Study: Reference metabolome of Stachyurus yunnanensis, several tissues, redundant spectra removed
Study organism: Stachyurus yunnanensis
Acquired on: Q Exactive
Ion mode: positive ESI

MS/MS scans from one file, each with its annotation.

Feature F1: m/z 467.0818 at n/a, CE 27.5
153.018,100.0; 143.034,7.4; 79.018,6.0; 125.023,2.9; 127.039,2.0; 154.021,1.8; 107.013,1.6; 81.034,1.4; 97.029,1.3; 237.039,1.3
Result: The ion is C20H19O13+. Likely class: Benzene and substituted derivatives.
Annotated peaks: 79.018 C5H3O+; 143.034 C6H7O4+; 153.018 C7H5O4+

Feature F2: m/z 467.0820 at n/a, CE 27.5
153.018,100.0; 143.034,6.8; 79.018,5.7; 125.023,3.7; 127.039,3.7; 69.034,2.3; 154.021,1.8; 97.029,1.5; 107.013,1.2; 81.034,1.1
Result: The ion is C20H19O13+. Likely class: Benzene and substituted derivatives.
Annotated peaks: 79.018 C5H3O+; 143.034 C6H7O4+; 153.018 C7H5O4+

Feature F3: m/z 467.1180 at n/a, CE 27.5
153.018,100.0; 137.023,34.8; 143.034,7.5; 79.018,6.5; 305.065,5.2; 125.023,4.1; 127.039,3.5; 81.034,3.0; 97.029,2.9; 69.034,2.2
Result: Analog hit: Catechin 3-O-glucose | OCC1OC(OC2Cc3c(O)cc(O)cc3OC2c2ccc(O)c(O)c2)C(O)C(O)C1O | [M+H]+ | delta +13.9793 | +O -H2. So [M+H]+ of C21H22O12. Suggests CH2 oxidized to a carbonyl. The formula is firmer than the structure.
Annotated peaks: 81.034 C5H5O+; 97.029 C5H5O2+; 125.023 C6H5O3+; 127.039 C6H7O3+; 137.023 C7H5O3+; 153.018 C7H5O4+; 305.065 C15H13O7+

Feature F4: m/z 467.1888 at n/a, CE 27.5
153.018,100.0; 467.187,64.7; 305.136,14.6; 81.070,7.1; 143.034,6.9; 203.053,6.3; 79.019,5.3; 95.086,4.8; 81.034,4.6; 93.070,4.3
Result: Level 3: related to the [M+H]+ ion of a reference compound, CC1=CC(=O)CC(C)(C)C1CCC(C)OC1OC(COC(=O)c2cc(O)c(O)c(O)c2)C(O)C(O)C1O, with -C3H6O (-58.0419 Da). So [M+H]+ of C23H30O10. Treat the relationship as a lead only.
Annotated peaks: 79.019 C5H3O+; 81.034 C5H5O+; 81.070 C6H9+; 93.070 C7H9+; 95.086 C7H11+; 143.034 C6H7O4+; 153.018 C7H5O4+; 467.187 C23H31O10+ (precursor)

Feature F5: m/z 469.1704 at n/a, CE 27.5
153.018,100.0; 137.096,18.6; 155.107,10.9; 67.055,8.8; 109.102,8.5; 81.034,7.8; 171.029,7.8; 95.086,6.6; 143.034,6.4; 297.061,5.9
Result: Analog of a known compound (CC1=C(CCC(C)OC2OC(COC(=O)c3cc(O)c(O)c(O)c3)C(O)C(O)C2O)C(C)(C)CC(=O)C1); mass difference -56.0626, -C4H8. Formula C22H28O11, [M+H]+. Treat the relationship as a lead only.
Annotated peaks: 67.055 C5H7+; 81.034 C5H5O+; 95.086 C7H11+; 109.102 C8H13+; 137.096 C9H13O+; 143.034 C6H7O4+; 153.018 C7H5O4+; 155.107 C9H15O2+; 171.029 C7H7O5+; 297.061 C13H13O8+

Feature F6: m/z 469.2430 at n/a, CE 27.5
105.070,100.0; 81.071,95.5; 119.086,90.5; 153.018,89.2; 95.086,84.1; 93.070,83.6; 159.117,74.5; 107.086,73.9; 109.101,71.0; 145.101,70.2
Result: C24H37O9+; most likely C24H36O9 as [M+H]+. No structure assigned.
Annotated peaks: 81.071 C6H9+; 93.070 C7H9+; 95.086 C7H11+; 105.070 C8H9+; 107.086 C8H11+; 109.101 C8H13+; 119.086 C9H11+; 145.101 C11H13+; 153.018 C7H5O4+; 159.117 C12H15+

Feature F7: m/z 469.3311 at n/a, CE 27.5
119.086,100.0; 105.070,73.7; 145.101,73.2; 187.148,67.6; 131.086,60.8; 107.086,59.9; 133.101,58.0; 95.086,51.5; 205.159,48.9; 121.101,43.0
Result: C30H45O4+; most likely C30H44O4 as [M+H]+. No structure assigned. Likely class: Prenol lipids.
Structure candidates for C30H44O4 [M+H]+, most likely first: CC1(C(=O)O)CCC2(C)CCC3(C)C(=C2C1)CC(=O)C1C2(C)CCC(=O)C(C)(C)C2CCC13C: 0.08; CC1(C)CCC23CCC4(C)C(CCC5C6(C)CC(=O)C(=O)C(C)(C)C6CCC54C)C2C1OC3=O: 0.03; none of these: 0.89
Annotated peaks: 95.086 C7H11+; 105.070 C8H9+; 107.086 C8H11+; 119.086 C9H11+; 121.101 C9H13+; 131.086 C10H11+; 133.101 C10H13+; 145.101 C11H13+; 187.148 C14H19+; 205.159 C14H21O+

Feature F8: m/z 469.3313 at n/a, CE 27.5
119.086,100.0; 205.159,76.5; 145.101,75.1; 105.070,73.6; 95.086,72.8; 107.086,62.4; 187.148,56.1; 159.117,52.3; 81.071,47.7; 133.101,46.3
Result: C30H45O4+; most likely C30H44O4 as [M+H]+. No structure assigned. Likely class: Prenol lipids.
Structure candidates for C30H44O4 [M+H]+, most likely first: CC1(C(=O)O)CCC2(C)CCC3(C)C(=C2C1)CC(=O)C1C2(C)CCC(=O)C(C)(C)C2CCC13C: 0.08; CC1(C)CCC23CCC4(C)C(CCC5C6(C)CC(=O)C(=O)C(C)(C)C6CCC54C)C2C1OC3=O: 0.03; none of these: 0.89
Annotated peaks: 81.071 C6H9+; 95.086 C7H11+; 105.070 C8H9+; 107.086 C8H11+; 119.086 C9H11+; 133.101 C10H13+; 145.101 C11H13+; 159.117 C12H15+; 187.148 C14H19+; 205.159 C14H21O+

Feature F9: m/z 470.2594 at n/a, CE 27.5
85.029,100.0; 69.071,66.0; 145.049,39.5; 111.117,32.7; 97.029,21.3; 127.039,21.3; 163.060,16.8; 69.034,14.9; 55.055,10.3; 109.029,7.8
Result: C20H40NO11+; most likely C20H36O11 as [M+NH4]+. No structure assigned. Likely class: Fatty Acyls.
Annotated peaks: 55.055 C4H7+; 69.034 C4H5O+; 69.071 C5H9+; 85.029 C4H5O2+; 97.029 C5H5O2+; 109.029 C6H5O2+; 111.117 C8H15+; 127.039 C6H7O3+; 145.049 C6H9O4+; 163.060 C6H11O5+

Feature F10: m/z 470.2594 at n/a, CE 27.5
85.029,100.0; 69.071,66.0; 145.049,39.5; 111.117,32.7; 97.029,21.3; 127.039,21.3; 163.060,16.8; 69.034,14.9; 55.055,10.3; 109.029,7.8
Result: C20H40NO11+; most likely C20H36O11 as [M+NH4]+. No structure assigned. Likely class: Fatty Acyls.
Annotated peaks: 55.055 C4H7+; 69.034 C4H5O+; 69.071 C5H9+; 85.029 C4H5O2+; 97.029 C5H5O2+; 109.029 C6H5O2+; 111.117 C8H15+; 127.039 C6H7O3+; 145.049 C6H9O4+; 163.060 C6H11O5+

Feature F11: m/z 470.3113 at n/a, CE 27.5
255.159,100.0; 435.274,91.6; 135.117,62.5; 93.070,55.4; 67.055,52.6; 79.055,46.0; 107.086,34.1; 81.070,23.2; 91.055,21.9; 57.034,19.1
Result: C25H44NO7+; most likely C25H40O7 as [M+NH4]+. No structure assigned.
Annotated peaks: 57.034 C3H5O+; 67.055 C5H7+; 79.055 C6H7+; 81.070 C6H9+; 91.055 C7H7+; 93.070 C7H9+; 107.086 C8H11+; 135.117 C10H15+; 255.159 C14H23O4+; 435.274 C25H39O6+ loss of H2O + NH3

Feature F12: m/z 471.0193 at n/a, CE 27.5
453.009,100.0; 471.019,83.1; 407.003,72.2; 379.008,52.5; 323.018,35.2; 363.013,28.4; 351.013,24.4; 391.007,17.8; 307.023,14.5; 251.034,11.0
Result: C21H11O13+; most likely C21H10O13 as [M+H]+. No structure assigned.
Structure candidates for C21H10O13 [M+H]+, most likely first: Flavogallonic acid, O=C(O)c1cc(O)c(O)c(O)c1-c1c(O)c(O)c2oc(=O)c3cc(O)c(O)c4oc(=O)c1c2c43: 0.37; O=C(O)c1c2c(cc3oc(=O)c4c(O)c(O)c(O)c(O)c4c13)oc(=O)c1cc(O)c(O)c(O)c12 (in silico): 0.03; none of these: 0.60

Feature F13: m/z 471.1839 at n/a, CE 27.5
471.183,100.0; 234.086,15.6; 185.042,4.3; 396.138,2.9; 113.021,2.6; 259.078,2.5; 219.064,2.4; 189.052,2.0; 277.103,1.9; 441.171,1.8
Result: C20H32NaO11+; most likely C20H32O11 as [M+Na]+. No structure assigned. Likely class: Benzene and substituted derivatives.
Structure candidates for C20H32O11 [M+Na]+, most likely first: COc1cc(CCCO)cc(OC)c1OC(CO)COC1OC(CO)C(O)C(O)C1O (in silico): 0.19; COc1cc(OC(CO)COC2OC(CO)C(O)C(O)C2O)c(OC)cc1CCCO: 0.13; none of these: 0.68
Annotated peaks: 113.021 C3H6NaO3+; 185.042 C6H10NaO5+; 189.052 C9H10NaO3+; 219.064 C10H12NaO4+; 234.086 C11H15NaO4+•; 471.183 C20H32NaO11+ (precursor)

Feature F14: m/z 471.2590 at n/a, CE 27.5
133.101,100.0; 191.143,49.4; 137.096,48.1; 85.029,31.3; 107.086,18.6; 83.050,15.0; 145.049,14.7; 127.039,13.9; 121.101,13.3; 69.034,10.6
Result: The ion is C24H39O9+.
Annotated peaks: 69.034 C4H5O+; 83.050 C5H7O+; 85.029 C4H5O2+; 107.086 C8H11+; 121.101 C9H13+; 127.039 C6H7O3+; 133.101 C10H13+; 137.096 C9H13O+; 145.049 C6H9O4+; 191.143 C13H19O+

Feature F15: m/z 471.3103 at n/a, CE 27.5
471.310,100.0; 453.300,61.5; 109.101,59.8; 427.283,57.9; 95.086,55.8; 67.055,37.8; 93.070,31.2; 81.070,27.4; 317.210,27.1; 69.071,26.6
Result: The ion is C29H43O5+.
Annotated peaks: 67.055 C5H7+; 69.071 C5H9+; 81.070 C6H9+; 93.070 C7H9+; 95.086 C7H11+; 109.101 C8H13+; 427.283 C27H39O4+ loss of C2H4O; 453.300 C29H41O4+ loss of H2O; 471.310 C29H43O5+ (precursor)

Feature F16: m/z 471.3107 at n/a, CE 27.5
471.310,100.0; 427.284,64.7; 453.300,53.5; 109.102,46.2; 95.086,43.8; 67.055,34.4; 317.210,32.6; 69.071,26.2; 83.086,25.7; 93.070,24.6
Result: The ion is C29H43O5+.
Annotated peaks: 67.055 C5H7+; 69.071 C5H9+; 83.086 C6H11+; 93.070 C7H9+; 95.086 C7H11+; 109.102 C8H13+; 317.210 C20H29O3+; 427.284 C27H39O4+ loss of C2H4O; 453.300 C29H41O4+ loss of H2O; 471.310 C29H43O5+ (precursor)

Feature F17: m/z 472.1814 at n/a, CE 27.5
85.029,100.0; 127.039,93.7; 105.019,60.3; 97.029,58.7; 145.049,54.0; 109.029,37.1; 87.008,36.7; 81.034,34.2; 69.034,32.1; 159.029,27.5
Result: C21H30NO11+; most likely C21H26O11 as [M+NH4]+. No structure assigned.
Annotated peaks: 69.034 C4H5O+; 81.034 C5H5O+; 85.029 C4H5O2+; 87.008 C3H3O3+; 97.029 C5H5O2+; 105.019 C3H5O4+; 109.029 C6H5O2+; 127.039 C6H7O3+; 145.049 C6H9O4+; 159.029 C6H7O5+

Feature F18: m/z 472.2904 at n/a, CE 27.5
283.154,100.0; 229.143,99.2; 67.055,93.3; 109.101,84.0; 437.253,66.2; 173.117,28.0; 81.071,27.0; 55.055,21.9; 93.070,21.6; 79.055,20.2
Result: C24H42NO8+; most likely C24H38O8 as [M+NH4]+. No structure assigned.
Annotated peaks: 55.055 C4H7+; 67.055 C5H7+; 79.055 C6H7+; 81.071 C6H9+; 93.070 C7H9+; 109.101 C8H13+; 173.117 C9H17O3+; 229.143 C12H21O4+; 283.154 C15H23O5+; 437.253 C24H37O7+ loss of H2O + NH3

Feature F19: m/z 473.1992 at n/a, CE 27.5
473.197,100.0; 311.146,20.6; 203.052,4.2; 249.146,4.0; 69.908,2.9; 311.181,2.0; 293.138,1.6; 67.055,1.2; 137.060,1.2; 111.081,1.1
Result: C20H34NaO11+; most likely C20H34O11 as [M+Na]+. No structure assigned.
Annotated peaks: 67.055 C5H7+; 111.081 C7H11O+; 137.060 C8H9O2+; 203.052 C6H12NaO6+; 249.146 C13H22NaO3+; 311.146 C14H24NaO6+; 473.197 C20H34NaO11+ (precursor)

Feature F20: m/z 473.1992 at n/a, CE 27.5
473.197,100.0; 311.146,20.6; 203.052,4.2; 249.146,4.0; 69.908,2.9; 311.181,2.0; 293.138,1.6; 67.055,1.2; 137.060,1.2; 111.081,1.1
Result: C20H34NaO11+; most likely C20H34O11 as [M+Na]+. No structure assigned.
Annotated peaks: 67.055 C5H7+; 111.081 C7H11O+; 137.060 C8H9O2+; 203.052 C6H12NaO6+; 249.146 C13H22NaO3+; 311.146 C14H24NaO6+; 473.197 C20H34NaO11+ (precursor)

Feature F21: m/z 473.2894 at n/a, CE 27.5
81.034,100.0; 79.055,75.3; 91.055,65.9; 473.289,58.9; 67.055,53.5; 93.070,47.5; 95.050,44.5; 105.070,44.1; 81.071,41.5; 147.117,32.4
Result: The ion is C28H41O6+.
Annotated peaks: 67.055 C5H7+; 79.055 C6H7+; 81.034 C5H5O+; 81.071 C6H9+; 91.055 C7H7+; 93.070 C7H9+; 95.050 C6H7O+; 105.070 C8H9+; 147.117 C11H15+; 473.289 C28H41O6+ (precursor)

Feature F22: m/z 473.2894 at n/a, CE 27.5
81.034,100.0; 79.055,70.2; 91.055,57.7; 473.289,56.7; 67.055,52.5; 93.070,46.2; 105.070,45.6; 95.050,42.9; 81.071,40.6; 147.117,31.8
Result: The ion is C28H41O6+.
Annotated peaks: 67.055 C5H7+; 79.055 C6H7+; 81.034 C5H5O+; 81.071 C6H9+; 91.055 C7H7+; 93.070 C7H9+; 95.050 C6H7O+; 105.070 C8H9+; 147.117 C11H15+; 473.289 C28H41O6+ (precursor)

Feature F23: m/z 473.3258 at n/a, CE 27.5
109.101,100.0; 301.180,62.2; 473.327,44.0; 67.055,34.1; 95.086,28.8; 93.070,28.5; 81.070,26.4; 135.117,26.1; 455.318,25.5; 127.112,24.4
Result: The ion is C29H45O5+. Likely class: Steroids and steroid derivatives.
Annotated peaks: 67.055 C5H7+; 81.070 C6H9+; 93.070 C7H9+; 95.086 C7H11+; 109.101 C8H13+; 127.112 C8H15O+; 135.117 C10H15+; 301.180 C19H25O3+; 455.318 C29H43O4+ loss of H2O; 473.327 C29H45O5+ (precursor)

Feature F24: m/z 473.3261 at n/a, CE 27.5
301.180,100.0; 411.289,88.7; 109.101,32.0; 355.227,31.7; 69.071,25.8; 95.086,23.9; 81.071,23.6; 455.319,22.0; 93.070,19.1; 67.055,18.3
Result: Best ion formula, uncertain: C29H45O5+.
Annotated peaks: 67.055 C5H7+; 69.071 C5H9+; 81.071 C6H9+; 93.070 C7H9+; 95.086 C7H11+; 109.101 C8H13+; 301.180 C19H25O3+; 355.227 C23H31O3+; 411.289 C27H39O3+ loss of C2H6O2

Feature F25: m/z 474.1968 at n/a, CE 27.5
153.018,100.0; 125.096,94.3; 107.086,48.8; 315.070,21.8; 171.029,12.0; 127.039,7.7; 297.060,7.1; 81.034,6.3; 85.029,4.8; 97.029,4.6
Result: C21H32NO11+; most likely C21H28O11 as [M+NH4]+. No structure assigned.
Annotated peaks: 81.034 C5H5O+; 85.029 C4H5O2+; 97.029 C5H5O2+; 107.086 C8H11+; 125.096 C8H13O+; 127.039 C6H7O3+; 153.018 C7H5O4+; 171.029 C7H7O5+; 297.060 C13H13O8+; 315.070 C13H15O9+

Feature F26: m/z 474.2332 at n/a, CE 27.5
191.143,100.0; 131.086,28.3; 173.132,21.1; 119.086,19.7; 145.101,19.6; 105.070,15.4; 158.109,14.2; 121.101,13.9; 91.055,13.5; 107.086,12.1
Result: C22H36NO10+; most likely C22H32O10 as [M+NH4]+. No structure assigned.
Annotated peaks: 91.055 C7H7+; 105.070 C8H9+; 107.086 C8H11+; 119.086 C9H11+; 121.101 C9H13+; 131.086 C10H11+; 145.101 C11H13+; 158.109 C12H14+•; 173.132 C13H17+; 191.143 C13H19O+

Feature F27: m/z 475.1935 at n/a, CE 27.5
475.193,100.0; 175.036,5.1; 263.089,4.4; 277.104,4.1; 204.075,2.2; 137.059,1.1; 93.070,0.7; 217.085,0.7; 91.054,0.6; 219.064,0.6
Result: C23H32NaO9+; most likely C23H32O9 as [M+Na]+. No structure assigned.
Annotated peaks: 91.054 C7H7+; 93.070 C7H9+; 137.059 C8H9O2+; 175.036 C8H8NaO3+; 204.075 C10H13NaO3+•; 217.085 C11H14NaO3+; 219.064 C10H12NaO4+; 263.089 C12H16NaO5+; 277.104 C13H18NaO5+; 475.193 C23H32NaO9+ (precursor)

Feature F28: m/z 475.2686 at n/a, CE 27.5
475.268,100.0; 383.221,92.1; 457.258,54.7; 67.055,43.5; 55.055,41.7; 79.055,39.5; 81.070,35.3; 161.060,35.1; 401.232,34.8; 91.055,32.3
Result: The ion is C27H39O7+.
Annotated peaks: 55.055 C4H7+; 67.055 C5H7+; 79.055 C6H7+; 81.070 C6H9+; 91.055 C7H7+; 161.060 C10H9O2+; 383.221 C24H31O4+ loss of C3H8O3; 401.232 C24H33O5+ loss of C3H6O2; 457.258 C27H37O6+ loss of H2O; 475.268 C27H39O7+ (precursor)

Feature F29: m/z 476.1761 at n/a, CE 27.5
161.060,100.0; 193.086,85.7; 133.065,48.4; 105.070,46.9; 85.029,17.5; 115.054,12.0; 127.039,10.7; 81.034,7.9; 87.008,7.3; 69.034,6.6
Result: C20H30NO12+; most likely C20H26O12 as [M+NH4]+. No structure assigned. Likely class: Organooxygen compounds.
Structure candidates for C20H26O12 [M+NH4]+, most likely first: COc1cc(C=CCO)cc(OC)c1OC1OC(COC(=O)CC(=O)O)C(O)C(O)C1O (in silico): 0.20; none of these: 0.80
Annotated peaks: 69.034 C4H5O+; 81.034 C5H5O+; 85.029 C4H5O2+; 87.008 C3H3O3+; 105.070 C8H9+; 115.054 C9H7+; 127.039 C6H7O3+; 133.065 C9H9O+; 161.060 C10H9O2+; 193.086 C11H13O3+

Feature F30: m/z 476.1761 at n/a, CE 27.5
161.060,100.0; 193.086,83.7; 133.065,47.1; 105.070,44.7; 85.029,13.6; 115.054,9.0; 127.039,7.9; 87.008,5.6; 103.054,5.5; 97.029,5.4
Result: C20H30NO12+; most likely C20H26O12 as [M+NH4]+. No structure assigned. Likely class: Organooxygen compounds.
Structure candidates for C20H26O12 [M+NH4]+, most likely first: COc1cc(C=CCO)cc(OC)c1OC1OC(COC(=O)CC(=O)O)C(O)C(O)C1O (in silico): 0.20; none of these: 0.80
Annotated peaks: 85.029 C4H5O2+; 87.008 C3H3O3+; 97.029 C5H5O2+; 103.054 C8H7+; 105.070 C8H9+; 115.054 C9H7+; 127.039 C6H7O3+; 133.065 C9H9O+; 161.060 C10H9O2+; 193.086 C11H13O3+

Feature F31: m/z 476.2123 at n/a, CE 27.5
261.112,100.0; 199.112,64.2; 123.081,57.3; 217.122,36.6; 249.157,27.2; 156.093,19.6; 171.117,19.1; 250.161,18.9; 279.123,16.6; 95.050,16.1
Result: The ion is C21H34NO11+.
Annotated peaks: 95.050 C6H7O+; 123.081 C8H11O+; 156.093 C12H12+•; 171.117 C13H15+; 199.112 C14H15O+; 217.122 C14H17O2+; 261.112 C15H17O4+; 279.123 C15H19O5+

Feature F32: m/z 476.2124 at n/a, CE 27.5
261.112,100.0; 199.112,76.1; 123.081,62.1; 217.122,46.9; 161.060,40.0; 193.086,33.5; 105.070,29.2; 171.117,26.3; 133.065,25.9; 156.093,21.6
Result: C21H34NO11+; most likely C21H30O11 as [M+NH4]+. No structure assigned.
Annotated peaks: 105.070 C8H9+; 123.081 C8H11O+; 133.065 C9H9O+; 156.093 C12H12+•; 161.060 C10H9O2+; 171.117 C13H15+; 193.086 C11H13O3+; 199.112 C14H15O+; 217.122 C14H17O2+; 261.112 C15H17O4+

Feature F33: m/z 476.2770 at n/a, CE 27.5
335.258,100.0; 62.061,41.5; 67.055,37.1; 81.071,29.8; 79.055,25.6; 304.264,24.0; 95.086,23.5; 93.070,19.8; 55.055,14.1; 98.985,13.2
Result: lysophosphatidylethanolamine; LPE 18:3; C23H42NO7P; [M+H]+.
Annotated peaks: 55.055 C4H7+; 62.061 C2H8NO+; 67.055 C5H7+; 79.055 C6H7+; 81.071 C6H9+; 93.070 C7H9+; 95.086 C7H11+; 98.985 H4O4P+; 304.264 C20H34NO+; 335.258 C21H35O3+

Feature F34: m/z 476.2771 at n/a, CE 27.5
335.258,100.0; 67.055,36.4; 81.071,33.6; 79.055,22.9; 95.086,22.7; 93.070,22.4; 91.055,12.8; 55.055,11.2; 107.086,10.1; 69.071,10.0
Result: Level 3: LPE 18:3 | C23H42NO7P | [M+H]+.
Annotated peaks: 55.055 C4H7+; 67.055 C5H7+; 69.071 C5H9+; 79.055 C6H7+; 81.071 C6H9+; 91.055 C7H7+; 93.070 C7H9+; 95.086 C7H11+; 107.086 C8H11+; 335.258 C21H35O3+

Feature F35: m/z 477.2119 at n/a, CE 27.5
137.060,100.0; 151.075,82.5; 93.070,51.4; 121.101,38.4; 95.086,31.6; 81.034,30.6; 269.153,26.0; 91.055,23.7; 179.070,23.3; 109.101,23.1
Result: The ion is C25H33O9+.
Annotated peaks: 81.034 C5H5O+; 91.055 C7H7+; 93.070 C7H9+; 95.086 C7H11+; 109.101 C8H13+; 121.101 C9H13+; 137.060 C8H9O2+; 151.075 C9H11O2+; 179.070 C10H11O3+; 269.153 C18H21O2+

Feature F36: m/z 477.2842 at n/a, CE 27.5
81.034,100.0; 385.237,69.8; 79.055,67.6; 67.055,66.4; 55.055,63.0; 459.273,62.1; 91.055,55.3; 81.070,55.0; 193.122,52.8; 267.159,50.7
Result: The ion is C27H41O7+.
Annotated peaks: 55.055 C4H7+; 67.055 C5H7+; 79.055 C6H7+; 81.034 C5H5O+; 81.070 C6H9+; 91.055 C7H7+; 193.122 C12H17O2+; 267.159 C15H23O4+; 385.237 C24H33O4+ loss of C3H8O3; 459.273 C27H39O6+ loss of H2O

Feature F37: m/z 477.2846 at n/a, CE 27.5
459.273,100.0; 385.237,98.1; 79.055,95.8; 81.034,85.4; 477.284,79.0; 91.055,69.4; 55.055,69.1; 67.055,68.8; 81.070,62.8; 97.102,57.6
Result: The ion is C27H41O7+.
Annotated peaks: 55.055 C4H7+; 67.055 C5H7+; 79.055 C6H7+; 81.034 C5H5O+; 81.070 C6H9+; 91.055 C7H7+; 97.102 C7H13+; 385.237 C24H33O4+ loss of C3H8O3; 459.273 C27H39O6+ loss of H2O; 477.284 C27H41O7+ (precursor)

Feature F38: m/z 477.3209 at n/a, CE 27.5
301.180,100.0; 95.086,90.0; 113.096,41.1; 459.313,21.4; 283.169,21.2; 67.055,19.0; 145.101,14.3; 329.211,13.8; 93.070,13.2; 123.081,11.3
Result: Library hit: Makisteron-A; C28H46O7; [M+H-H2O]+; CC(CC(O)C(C)(O)C1CCC2(O)C3=CC(=O)C4CC(O)C(O)CC4(C)C3CCC12C)C(C)(C)O. Compound class: Lipids and lipid-like molecules / Steroids and steroid derivatives.
Annotated peaks: 67.055 C5H7+; 93.070 C7H9+; 95.086 C7H11+; 113.096 C7H13O+; 145.101 C11H13+; 301.180 C19H25O3+; 329.211 C21H29O3+; 459.313 C28H43O5+ loss of H2O
